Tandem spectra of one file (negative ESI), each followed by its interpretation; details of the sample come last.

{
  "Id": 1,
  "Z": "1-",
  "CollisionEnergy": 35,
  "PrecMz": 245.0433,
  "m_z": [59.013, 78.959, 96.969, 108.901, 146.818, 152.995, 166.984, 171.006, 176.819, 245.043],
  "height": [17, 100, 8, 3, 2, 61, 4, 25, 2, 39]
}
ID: The ion is C6H14O8P-. Estimated probability 1.00. Retention time: 5.6 min.
Fragment ions: 59.013 C2H3O2-; 78.959 O3P-; 96.969 H2O4P-; 152.995 C3H6O5P- (loss of C3H8O3); 171.006 C3H8O6P- (loss of C3H6O2); 245.043 C6H14O8P- precursor

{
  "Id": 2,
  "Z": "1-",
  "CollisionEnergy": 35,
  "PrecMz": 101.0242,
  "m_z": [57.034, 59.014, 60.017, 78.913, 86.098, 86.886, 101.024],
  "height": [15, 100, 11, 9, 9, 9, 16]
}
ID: Likely formula C4H6O3 ([M-H]-, ion C4H5O3-). Estimated probability 0.92. Retention time: 5.6 min.
Fragment ions: 57.034 C3H5O- (loss of CO2); 59.014 C2H3O2- (loss of C2H2O); 101.024 C4H5O3- precursor
Structure candidates for C4H6O3 [M-H]-, most likely first: 3-hydroxybut-3-enoic Acid, C=C(O)CC(=O)O 0.13; none of these 0.87

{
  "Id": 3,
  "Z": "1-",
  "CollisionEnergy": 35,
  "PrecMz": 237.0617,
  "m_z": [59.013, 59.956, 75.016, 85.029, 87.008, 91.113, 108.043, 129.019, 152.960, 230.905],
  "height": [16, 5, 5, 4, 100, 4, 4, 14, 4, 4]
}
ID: Likely formula C8H14O8 ([M-H]-, ion C8H13O8-). Estimated probability 0.92. Retention time: 5.6 min.
Fragment ions: 59.013 C2H3O2-; 85.029 C4H5O2-; 87.008 C3H3O3-; 129.019 C5H5O4-
Structure candidates for C8H14O8 [M-H]-, most likely first: O=C(O)C(=O)CC(O)C(O)C(O)C(O)CO 0.52; 3-Deoxy-manno-oct-2-ulosonic acid, O=C(O)C1(O)CC(O)C(O)C(C(O)CO)O1 0.26; none of these 0.22

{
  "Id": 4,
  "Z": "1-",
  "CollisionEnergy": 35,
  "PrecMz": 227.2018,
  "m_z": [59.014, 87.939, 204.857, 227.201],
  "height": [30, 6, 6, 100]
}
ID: The ion is C14H27O2-. Estimated probability 1.00. Retention time: 5.6 min.
Fragment ions: 59.014 C2H3O2-; 227.201 C14H27O2- precursor

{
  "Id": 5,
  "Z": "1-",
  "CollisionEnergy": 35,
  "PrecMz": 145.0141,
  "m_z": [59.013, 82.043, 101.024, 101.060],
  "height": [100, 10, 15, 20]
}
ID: The ion is C5H5O5-. Estimated probability 0.99. Retention time: 5.7 min.
Fragment ions: 59.013 C2H3O2- (loss of C3H2O3); 101.024 C4H5O3- (loss of CO2)

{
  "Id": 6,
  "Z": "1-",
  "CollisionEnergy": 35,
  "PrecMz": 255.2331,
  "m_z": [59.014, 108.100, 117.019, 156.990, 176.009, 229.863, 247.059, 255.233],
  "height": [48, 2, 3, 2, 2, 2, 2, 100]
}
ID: The ion is C16H31O2-. Estimated probability 0.95. Retention time: 5.7 min.
Fragment ions: 59.014 C2H3O2-; 255.233 C16H31O2- precursor
Structure candidates for C16H32O2 [M-H]-, most likely first: tetradecan-2-yl acetate, CCCCCCCCCCCCC(C)OC(C)=O 0.08; tetradecan-7-yl acetate, CCCCCCCC(CCCCCC)OC(C)=O 0.05; Tetradecyl acetate, CCCCCCCCCCCCCCOC(C)=O 0.05; tetradecan-6-yl acetate, CCCCCCCCC(CCCCC)OC(C)=O 0.04; none of these 0.78

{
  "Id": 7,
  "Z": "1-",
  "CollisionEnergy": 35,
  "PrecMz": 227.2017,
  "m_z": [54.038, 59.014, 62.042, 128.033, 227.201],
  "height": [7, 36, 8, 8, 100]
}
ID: The ion is C14H27O2-. Estimated probability 1.00. Retention time: 5.7 min.
Fragment ions: 59.014 C2H3O2-; 227.201 C14H27O2- precursor

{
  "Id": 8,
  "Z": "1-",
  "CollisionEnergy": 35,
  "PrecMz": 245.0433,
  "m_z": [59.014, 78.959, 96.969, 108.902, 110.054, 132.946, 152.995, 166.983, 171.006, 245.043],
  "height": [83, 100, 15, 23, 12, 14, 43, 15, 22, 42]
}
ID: The ion is C6H14O8P-. Estimated probability 0.97. Retention time: 5.7 min.
Fragment ions: 59.014 C2H3O2-; 78.959 O3P-; 96.969 H2O4P-; 152.995 C3H6O5P- (loss of C3H8O3); 171.006 C3H8O6P- (loss of C3H6O2); 245.043 C6H14O8P- precursor

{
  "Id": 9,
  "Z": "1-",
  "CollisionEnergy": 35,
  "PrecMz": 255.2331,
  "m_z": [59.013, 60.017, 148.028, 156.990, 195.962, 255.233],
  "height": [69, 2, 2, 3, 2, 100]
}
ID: Likely formula C16H32O2 ([M-H]-, ion C16H31O2-). Estimated probability 0.94. Retention time: 5.8 min.
Fragment ions: 59.013 C2H3O2-; 255.233 C16H31O2- precursor
Structure candidates for C16H32O2 [M-H]-, most likely first: Palmitic acid, CCCCCCCCCCCCCCCC(=O)O 0.30; Tetradecyl acetate, CCCCCCCCCCCCCCOC(C)=O 0.07; none of these 0.63

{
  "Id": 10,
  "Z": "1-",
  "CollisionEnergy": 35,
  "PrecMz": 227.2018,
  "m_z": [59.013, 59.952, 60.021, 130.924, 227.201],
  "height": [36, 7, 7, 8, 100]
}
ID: The ion is C14H27O2-. Estimated probability 1.00. Retention time: 5.8 min.
Fragment ions: 59.013 C2H3O2-; 227.201 C14H27O2- precursor

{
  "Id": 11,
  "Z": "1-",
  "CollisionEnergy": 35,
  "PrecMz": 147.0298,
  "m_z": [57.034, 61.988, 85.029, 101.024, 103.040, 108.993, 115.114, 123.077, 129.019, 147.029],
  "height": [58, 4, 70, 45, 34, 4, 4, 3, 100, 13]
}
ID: Putatively 2-Hydroxyglutaric acid (C5H8O5, [M-H]-): OC(=O)C(O)CCC(=O)O The isomer 3-Hydroxyglutaric acid (O=C(O)CC(O)CC(=O)O) fits about as well. Retention time: 5.8 min.
Fragment ions: 57.034 C3H5O- (loss of C2H2O4); 85.029 C4H5O2- (loss of CH2O3); 101.024 C4H5O3- (loss of CH2O2); 103.040 C4H7O3- (loss of CO2); 129.019 C5H5O4- (loss of H2O); 147.029 C5H7O5- precursor

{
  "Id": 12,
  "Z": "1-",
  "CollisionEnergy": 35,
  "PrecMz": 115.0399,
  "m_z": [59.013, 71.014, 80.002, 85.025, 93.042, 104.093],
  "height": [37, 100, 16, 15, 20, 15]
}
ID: The ion is C5H7O3-. Estimated probability 0.99. Retention time: 5.8 min.
Fragment ions: 59.013 C2H3O2- (loss of C3H4O); 71.014 C3H3O2- (loss of C2H4O)

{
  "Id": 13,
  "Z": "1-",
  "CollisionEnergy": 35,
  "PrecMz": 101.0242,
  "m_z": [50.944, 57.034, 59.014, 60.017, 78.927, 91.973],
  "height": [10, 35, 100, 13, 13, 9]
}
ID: Likely formula C4H6O3 ([M-H]-, ion C4H5O3-). Estimated probability 0.93. Retention time: 5.8 min.
Fragment ions: 57.034 C3H5O- (loss of CO2); 59.014 C2H3O2- (loss of C2H2O)
Structure candidates for C4H6O3 [M-H]-, most likely first: 3-hydroxybut-3-enoic Acid, C=C(O)CC(=O)O 0.10; Acetic anhydride, CC(=O)OC(C)=O 0.04; none of these 0.86

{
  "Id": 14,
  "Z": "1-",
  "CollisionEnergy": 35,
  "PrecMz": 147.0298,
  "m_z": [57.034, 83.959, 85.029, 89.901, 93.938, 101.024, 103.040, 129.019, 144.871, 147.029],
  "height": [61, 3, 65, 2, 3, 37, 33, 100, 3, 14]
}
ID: [M-H]-, C5H8O5, C(O)(CCC(=O)O)C(=O)O, 2-Hydroxyglutaric acid [level 2] The isomer 3-Hydroxyglutaric acid (O=C(O)CC(O)CC(=O)O) fits about as well. Retention time: 5.9 min.
Fragment ions: 57.034 C3H5O- (loss of C2H2O4); 85.029 C4H5O2- (loss of CH2O3); 101.024 C4H5O3- (loss of CH2O2); 103.040 C4H7O3- (loss of CO2); 129.019 C5H5O4- (loss of H2O); 147.029 C5H7O5- precursor

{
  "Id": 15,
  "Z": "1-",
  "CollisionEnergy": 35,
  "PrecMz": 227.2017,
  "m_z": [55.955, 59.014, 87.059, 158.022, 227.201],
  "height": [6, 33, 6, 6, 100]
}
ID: The ion is C14H27O2-. Estimated probability 1.00. Retention time: 5.9 min.
Fragment ions: 59.014 C2H3O2-; 227.201 C14H27O2- precursor

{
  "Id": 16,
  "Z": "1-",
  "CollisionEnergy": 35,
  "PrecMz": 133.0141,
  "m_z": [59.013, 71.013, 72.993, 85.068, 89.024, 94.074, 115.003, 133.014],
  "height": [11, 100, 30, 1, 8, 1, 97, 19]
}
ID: The ion is C4H5O5-. Class: Hydroxy acids and derivatives. Estimated probability 1.00. Retention time: 5.9 min.
Fragment ions: 59.013 C2H3O2- (loss of C2H2O3); 71.013 C3H3O2- (loss of CH2O3); 72.993 C2HO3- (loss of C2H4O2); 89.024 C3H5O3- (loss of CO2); 115.003 C4H3O4- (loss of H2O); 133.014 C4H5O5- precursor

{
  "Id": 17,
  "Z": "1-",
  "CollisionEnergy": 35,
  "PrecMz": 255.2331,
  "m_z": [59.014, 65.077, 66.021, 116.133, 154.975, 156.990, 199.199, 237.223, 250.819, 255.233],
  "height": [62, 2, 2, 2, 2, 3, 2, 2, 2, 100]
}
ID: The ion is C16H31O2-. Possibly formed in the source. Estimated probability 0.97. Retention time: 5.9 min.
Fragment ions: 59.014 C2H3O2-; 255.233 C16H31O2- precursor

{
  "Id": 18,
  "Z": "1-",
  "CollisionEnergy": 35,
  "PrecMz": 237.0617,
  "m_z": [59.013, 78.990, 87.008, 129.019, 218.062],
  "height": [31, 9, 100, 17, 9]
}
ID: The ion is C8H13O8-. Estimated probability 0.99. Retention time: 6.0 min.
Fragment ions: 59.013 C2H3O2-; 87.008 C3H3O3-; 129.019 C5H5O4-
Structure candidates for C8H14O8 [M-H]-, most likely first: 3-Deoxy-manno-oct-2-ulosonic acid, O=C(O)C1(O)CC(O)C(O)C(C(O)CO)O1 0.31; O=C(O)C(=O)CC(O)C(O)C(O)C(O)CO 0.25; none of these 0.44

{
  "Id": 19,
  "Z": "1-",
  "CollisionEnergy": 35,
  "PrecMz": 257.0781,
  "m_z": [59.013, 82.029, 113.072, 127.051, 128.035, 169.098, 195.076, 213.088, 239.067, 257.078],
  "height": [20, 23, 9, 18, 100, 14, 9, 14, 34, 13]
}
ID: The ion is C10H13N2O6-. Estimated probability 1.00. Retention time: 6.0 min.
Fragment ions: 59.013 C2H3O2-; 82.029 C4H4NO-; 113.072 C5H9N2O-; 127.051 C5H7N2O2-; 128.035 C5H6NO3-; 169.098 C8H13N2O2- (loss of C2O4); 195.076 C9H11N2O3- (loss of CH2O3); 213.088 C9H13N2O4- (loss of CO2); 239.067 C10H11N2O5- (loss of H2O); 257.078 C10H13N2O6- precursor

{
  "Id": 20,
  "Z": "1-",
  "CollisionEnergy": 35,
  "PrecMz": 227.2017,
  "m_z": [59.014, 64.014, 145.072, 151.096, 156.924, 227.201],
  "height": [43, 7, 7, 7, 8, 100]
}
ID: The ion is C14H27O2-. Estimated probability 1.00. Retention time: 6.0 min.
Fragment ions: 59.014 C2H3O2-; 227.201 C14H27O2- precursor

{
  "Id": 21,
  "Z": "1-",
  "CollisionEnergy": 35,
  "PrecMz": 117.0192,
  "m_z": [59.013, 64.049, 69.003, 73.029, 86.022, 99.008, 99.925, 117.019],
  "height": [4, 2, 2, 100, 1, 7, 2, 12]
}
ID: The ion is C4H5O4-. Estimated probability 1.00. Retention time: 6.0 min.
Fragment ions: 59.013 C2H3O2- (loss of C2H2O2); 73.029 C3H5O2- (loss of CO2); 99.008 C4H3O3- (loss of H2O); 117.019 C4H5O4- precursor

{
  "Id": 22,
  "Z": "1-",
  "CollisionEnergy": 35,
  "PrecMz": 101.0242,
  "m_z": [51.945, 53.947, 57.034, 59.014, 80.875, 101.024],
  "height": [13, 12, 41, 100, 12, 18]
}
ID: The ion is C4H5O3-. Estimated probability 0.91. Retention time: 6.0 min.
Fragment ions: 57.034 C3H5O- (loss of CO2); 59.014 C2H3O2- (loss of C2H2O); 101.024 C4H5O3- precursor

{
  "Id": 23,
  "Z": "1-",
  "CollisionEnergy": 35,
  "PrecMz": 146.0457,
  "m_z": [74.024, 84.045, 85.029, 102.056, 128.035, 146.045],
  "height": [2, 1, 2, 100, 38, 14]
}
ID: The ion is C5H8NO4-. Estimated probability 1.00. Retention time: 6.0 min.
Fragment ions: 102.056 C4H8NO2- (loss of CO2); 128.035 C5H6NO3- (loss of H2O); 146.045 C5H8NO4- precursor

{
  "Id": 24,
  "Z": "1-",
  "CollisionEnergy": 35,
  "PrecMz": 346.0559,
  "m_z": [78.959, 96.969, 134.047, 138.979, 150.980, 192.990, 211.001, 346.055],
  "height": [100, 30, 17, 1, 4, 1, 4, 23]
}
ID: Putatively adenosine 5'-monophosphate (C10H14N5O7P, [M-H]-): Nc1ncnc2c1ncn2C1OC(COP(=O)(O)O)C(O)C1O The spectrum does not separate it from 3'-AMP (Nc1ncnc2c1ncn2C1OC(CO)C(OP(=O)(O)O)C1O). Retention time: 6.1 min.
Fragment ions: 78.959 O3P-; 96.969 H2O4P-; 134.047 C5H4N5-; 138.979 C2H4O5P-; 150.980 C3H4O5P-; 192.990 C5H6O6P-; 211.001 C5H8O7P-; 346.055 C10H13N5O7P- precursor

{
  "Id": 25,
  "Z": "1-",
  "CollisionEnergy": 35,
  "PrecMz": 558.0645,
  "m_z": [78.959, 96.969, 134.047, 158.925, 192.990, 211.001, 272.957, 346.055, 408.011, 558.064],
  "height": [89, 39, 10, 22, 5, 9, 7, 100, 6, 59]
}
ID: [M-H]-, C15H23N5O14P2, Nc1ncnc2c1ncn2C1OC(COP(=O)(O)OP(=O)(O)OCC2OC(O)C(O)C2O)C(O)C1O, Adenosine 5'-diphosphoribose [level 2] Alternative with the same formula: Nc1ncnc2c1ncn2C1OC(COP(=O)(O)OP(=O)(O)OCC(O)C(O)C(O)C=O)C(O)C1O. Retention time: 6.1 min.
Fragment ions: 78.959 O3P-; 96.969 H2O4P-; 134.047 C5H4N5-; 192.990 C5H6O6P-; 211.001 C5H8O7P-; 408.011 C10H12N5O9P2-; 558.064 C15H22N5O14P2- precursor

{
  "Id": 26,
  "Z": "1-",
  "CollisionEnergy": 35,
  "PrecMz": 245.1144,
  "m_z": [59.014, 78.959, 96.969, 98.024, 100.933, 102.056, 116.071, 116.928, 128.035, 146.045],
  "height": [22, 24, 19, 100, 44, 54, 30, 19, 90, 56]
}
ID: The ion is C10H17N2O5-. Class: Carboxylic acids and derivatives. Estimated probability 1.00. Retention time: 6.1 min.
Fragment ions: 59.014 C2H3O2-; 98.024 C4H4NO2-; 102.056 C4H8NO2-; 116.071 C5H10NO2-; 128.035 C5H6NO3-; 146.045 C5H8NO4- (loss of C5H9NO)

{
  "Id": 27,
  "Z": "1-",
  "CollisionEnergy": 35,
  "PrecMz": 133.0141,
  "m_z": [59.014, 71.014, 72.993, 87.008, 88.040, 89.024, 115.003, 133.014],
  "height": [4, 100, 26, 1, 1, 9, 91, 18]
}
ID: The ion is C4H5O5-. Estimated probability 1.00. Retention time: 6.1 min.
Fragment ions: 71.014 C3H3O2- (loss of CH2O3); 72.993 C2HO3- (loss of C2H4O2); 89.024 C3H5O3- (loss of CO2); 115.003 C4H3O4- (loss of H2O); 133.014 C4H5O5- precursor

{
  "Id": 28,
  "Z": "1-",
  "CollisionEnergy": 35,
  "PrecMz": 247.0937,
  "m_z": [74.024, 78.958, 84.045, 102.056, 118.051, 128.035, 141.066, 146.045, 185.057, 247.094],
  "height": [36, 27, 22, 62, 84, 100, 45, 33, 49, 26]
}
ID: Likely formula C9H16N2O6 ([M-H]-, ion C9H15N2O6-). Estimated probability 0.97. Retention time: 6.2 min.
Fragment ions: 74.024 C2H4NO2-; 84.045 C4H6NO-; 102.056 C4H8NO2-; 118.051 C4H8NO3-; 128.035 C5H6NO3-; 141.066 C6H9N2O2-; 146.045 C5H8NO4-; 185.057 C7H9N2O4- (loss of C2H6O2); 247.094 C9H15N2O6- precursor
Structure candidates for C9H16N2O6 [M-H]-, most likely first: Thr-Glu, CC(O)C(N)C(=O)NC(CCC(=O)O)C(=O)O 0.18; Glu-Thr, CC(O)C(NC(=O)C(N)CCC(=O)O)C(=O)O 0.12; none of these 0.70

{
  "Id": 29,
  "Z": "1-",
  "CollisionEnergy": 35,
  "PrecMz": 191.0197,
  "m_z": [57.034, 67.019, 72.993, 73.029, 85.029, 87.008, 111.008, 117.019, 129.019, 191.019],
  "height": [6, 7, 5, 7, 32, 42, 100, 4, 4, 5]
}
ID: [M-H]-, C6H8O7, O=C(O)CC(O)(CC(=O)O)C(=O)O, Citric acid [level 2]. Retention time: 6.2 min.
Fragment ions: 57.034 C3H5O-; 67.019 C4H3O-; 85.029 C4H5O2-; 87.008 C3H3O3-; 111.008 C5H3O3- (loss of CH4O4); 129.019 C5H5O4- (loss of CH2O3); 191.019 C6H7O7- precursor

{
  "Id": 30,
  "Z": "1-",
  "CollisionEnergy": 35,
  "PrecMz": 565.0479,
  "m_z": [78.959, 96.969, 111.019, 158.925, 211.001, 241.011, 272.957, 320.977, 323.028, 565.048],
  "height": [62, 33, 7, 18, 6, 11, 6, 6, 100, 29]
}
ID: [M-H]-, C15H24N2O17P2, O=c1nc(O)ccn1C1OC(COP(=O)(O)OP(=O)(O)OC2OC(CO)C(O)C(O)C2O)C(O)C1O, Uridine diphosphate glucose [level 2] No standard was run, so an isomer is possible. Retention time: 6.2 min.
Fragment ions: 78.959 O3P-; 96.969 H2O4P-; 111.019 C4H3N2O2-; 211.001 C5H8O7P-; 241.011 C6H10O8P-; 320.977 C6H11O11P2-; 565.048 C15H23N2O17P2- precursor

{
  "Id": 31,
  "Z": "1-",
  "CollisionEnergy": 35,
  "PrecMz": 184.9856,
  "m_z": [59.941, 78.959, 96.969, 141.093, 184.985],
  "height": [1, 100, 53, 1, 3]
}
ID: The ion is C3H6O7P-. Estimated probability 1.00. Retention time: 6.2 min.
Fragment ions: 78.959 O3P-; 96.969 H2O4P- (loss of C3H4O3); 184.985 C3H6O7P- precursor

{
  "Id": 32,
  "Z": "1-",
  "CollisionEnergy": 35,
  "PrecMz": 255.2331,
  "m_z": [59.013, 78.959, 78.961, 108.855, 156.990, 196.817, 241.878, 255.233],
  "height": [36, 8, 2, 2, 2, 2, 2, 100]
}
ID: Likely formula C16H32O2 ([M-H]-, ion C16H31O2-). Estimated probability 0.94. Retention time: 6.2 min.
Fragment ions: 59.013 C2H3O2-; 255.233 C16H31O2- precursor
Structure candidates for C16H32O2 [M-H]-, most likely first: Palmitic acid, CCCCCCCCCCCCCCCC(=O)O 0.44; Tetradecyl acetate, CCCCCCCCCCCCCCOC(C)=O 0.05; 3,13-dimethyltetradecanoic acid, CC(C)CCCCCCCCCC(C)CC(=O)O 0.04; none of these 0.47

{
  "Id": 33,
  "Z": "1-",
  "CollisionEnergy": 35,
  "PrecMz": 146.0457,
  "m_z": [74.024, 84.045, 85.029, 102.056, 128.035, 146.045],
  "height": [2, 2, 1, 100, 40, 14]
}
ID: The ion is C5H8NO4-. Estimated probability 1.00. Retention time: 6.2 min.
Fragment ions: 102.056 C4H8NO2- (loss of CO2); 128.035 C5H6NO3- (loss of H2O); 146.045 C5H8NO4- precursor

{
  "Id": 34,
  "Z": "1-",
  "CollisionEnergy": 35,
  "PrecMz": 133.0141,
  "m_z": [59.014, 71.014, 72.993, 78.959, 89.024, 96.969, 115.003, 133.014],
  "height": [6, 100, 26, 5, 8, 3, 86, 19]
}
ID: The ion is C4H5O5-. Estimated probability 1.00. Retention time: 6.2 min.
Fragment ions: 59.014 C2H3O2- (loss of C2H2O3); 71.014 C3H3O2- (loss of CH2O3); 72.993 C2HO3- (loss of C2H4O2); 89.024 C3H5O3- (loss of CO2); 115.003 C4H3O4- (loss of H2O); 133.014 C4H5O5- precursor

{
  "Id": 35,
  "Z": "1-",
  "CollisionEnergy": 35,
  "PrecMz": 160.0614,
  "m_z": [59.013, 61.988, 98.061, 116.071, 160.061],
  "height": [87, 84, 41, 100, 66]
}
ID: The ion is C6H10NO4-. Estimated probability 1.00. Retention time: 6.2 min.
Fragment ions: 59.013 C2H3O2-; 98.061 C5H8NO- (loss of CH2O3); 116.071 C5H10NO2- (loss of CO2); 160.061 C6H10NO4- precursor

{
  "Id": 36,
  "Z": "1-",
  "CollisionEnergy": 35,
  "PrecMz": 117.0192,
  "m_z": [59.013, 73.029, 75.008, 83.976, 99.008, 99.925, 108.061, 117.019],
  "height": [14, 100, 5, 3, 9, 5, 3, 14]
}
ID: The ion is C4H5O4-. Estimated probability 1.00. Retention time: 6.3 min.
Fragment ions: 59.013 C2H3O2- (loss of C2H2O2); 73.029 C3H5O2- (loss of CO2); 75.008 C2H3O3- (loss of C2H2O); 99.008 C4H3O3- (loss of H2O); 117.019 C4H5O4- precursor

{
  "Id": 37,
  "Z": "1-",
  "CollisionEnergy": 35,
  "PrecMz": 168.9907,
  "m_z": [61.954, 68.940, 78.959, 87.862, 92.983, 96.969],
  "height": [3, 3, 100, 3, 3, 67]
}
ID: Likely formula C3H7O6P ([M-H]-, ion C3H6O6P-). Estimated probability 0.99. Retention time: 6.3 min.
Fragment ions: 78.959 O3P- (loss of C3H6O3); 96.969 H2O4P- (loss of C3H4O2)
Structure candidates for C3H7O6P [M-H]-, most likely first: Dihydroxyacetone phosphate, O=C(CO)COP(=O)(O)O 0.45; Glyceraldehyde 3-phosphate, O=CC(O)COP(=O)(O)O 0.21; 2-phosphonooxypropanoic acid, CC(OP(=O)(O)O)C(=O)O 0.06; none of these 0.28

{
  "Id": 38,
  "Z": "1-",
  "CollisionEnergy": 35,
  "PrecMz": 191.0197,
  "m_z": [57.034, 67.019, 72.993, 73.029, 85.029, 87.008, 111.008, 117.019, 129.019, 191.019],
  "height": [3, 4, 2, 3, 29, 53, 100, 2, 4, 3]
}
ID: [M-H]- of Citric acid (C6H8O7); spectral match. C(=O)(O)CC(O)(CC(=O)O)C(=O)O Stereochemistry is not determined. Retention time: 6.3 min.
Fragment ions: 57.034 C3H5O-; 67.019 C4H3O-; 85.029 C4H5O2-; 87.008 C3H3O3-; 111.008 C5H3O3- (loss of CH4O4); 129.019 C5H5O4- (loss of CH2O3); 191.019 C6H7O7- precursor

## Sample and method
Source: Vibrio cholerae
MS platform: Thermo Fusion Orbitrap
Sample: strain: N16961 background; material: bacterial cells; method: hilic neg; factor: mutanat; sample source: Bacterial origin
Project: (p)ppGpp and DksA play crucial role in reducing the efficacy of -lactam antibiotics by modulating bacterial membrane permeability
